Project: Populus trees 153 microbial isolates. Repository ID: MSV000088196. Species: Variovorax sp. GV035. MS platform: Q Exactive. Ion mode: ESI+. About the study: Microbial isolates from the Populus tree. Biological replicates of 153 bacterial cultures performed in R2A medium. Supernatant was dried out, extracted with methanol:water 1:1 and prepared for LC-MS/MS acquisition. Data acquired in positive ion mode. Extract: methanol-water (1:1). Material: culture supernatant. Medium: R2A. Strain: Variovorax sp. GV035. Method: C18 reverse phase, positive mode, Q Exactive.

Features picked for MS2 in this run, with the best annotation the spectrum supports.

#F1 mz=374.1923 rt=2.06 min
199.1442 ... 100% [C10H19N2O2+]
189.0871 ... 28% [C7H13N2O4+]
227.1392 ... 24% [C11H19N2O3+]
129.1023 ... 13%
148.0606 ... 11% [C5H10NO4+]
203.1026 ... 8% [C8H15N2O4+]
200.1478 ... 8%
116.0708 ... 7% [C5H10NO2+]
132.0657 ... 5% [C5H10NO3+]
215.1028 ... 4% [C9H15N2O4+]
243.1339 ... 4%
130.0864 ... 3%
120.0810 ... 3%
130.0500 ... 3%
132.1021 ... 3%
172.1121 ... 3%
110.0714 ... 3%
310.1191 ... 3%
-> C16H28N3O7+; most likely C16H27N3O7 as [M+H]+. No structure assigned.
Possible structures for C16H27N3O7 [M+H]+ (probability): CC(C)CC(NC(=O)C1CC(O)CN1)C(=O)NC(CCC(=O)O)C(=O)O (in silico) 7% | CCC(C)C(NC(=O)C1CC(O)CN1)C(=O)NC(CCC(=O)O)C(=O)O (in silico) 5% | other 88%

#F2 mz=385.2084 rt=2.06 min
197.0922 ... 100% [C9H13N2O3+]
183.1493 ... 77% [C10H19N2O+]
282.1815 ... 34% [C14H24N3O3+]
286.1764 ... 18% [C13H24N3O4+ (C4H5NO2 lost)]
211.1442 ... 18% [C11H19N2O2+]
198.0957 ... 6%
245.1135 ... 5% [C10H17N2O5+]
184.1527 ... 5%
189.1235 ... 4% [C8H17N2O3+]
169.0974 ... 4%
283.1850 ... 4%
310.1761 ... 3%
173.0922 ... 3%
273.1197 ... 2%
287.1800 ... 2%
129.1023 ... 2%
116.0707 ... 2%
155.0816 ... 2%
-> C17H29N4O6+; most likely C17H28N4O6 as [M+H]+. No structure assigned.
Possible structures for C17H28N4O6 [M+H]+ (probability): CCC(C)C(NC(=O)C1CCCN1C(=O)CNC(C)=O)C(=O)NCC(=O)O (in silico) 8% | CC(=O)NCC(=O)N1CCCC1C(=O)NC(CC(C)C)C(=O)NCC(=O)O (in silico) 5% | other 87%

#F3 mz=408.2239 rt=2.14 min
253.1299 ... 100% [C11H17N4O3+]
235.1193 ... 99% [C11H15N4O2+]
110.0714 ... 60% [C5H8N3+]
156.0770 ... 40% [C6H10N3O2+]
323.1969 ... 27% [C17H27N2O4+ (C2H3N3O lost)]
293.1610 ... 23% [C14H21N4O3+]
408.2243 ... 13% [C19H30N5O5+ (precursor)]
120.0809 ... 13%
324.2005 ... 12%
129.1023 ... 11%
236.1233 ... 8%
116.0707 ... 8% [C5H10NO2+]
254.1333 ... 7%
253.1550 ... 5% [C13H21N2O3+]
392.1787 ... 5%
353.2070 ... 4% [C18H29N2O5+ (CHN3 lost)]
210.1130 ... 4% [C11H16NO3+]
207.1242 ... 4% [C10H15N4O+]
-> C19H30N5O5+; most likely C19H29N5O5 as [M+H]+. No structure assigned.
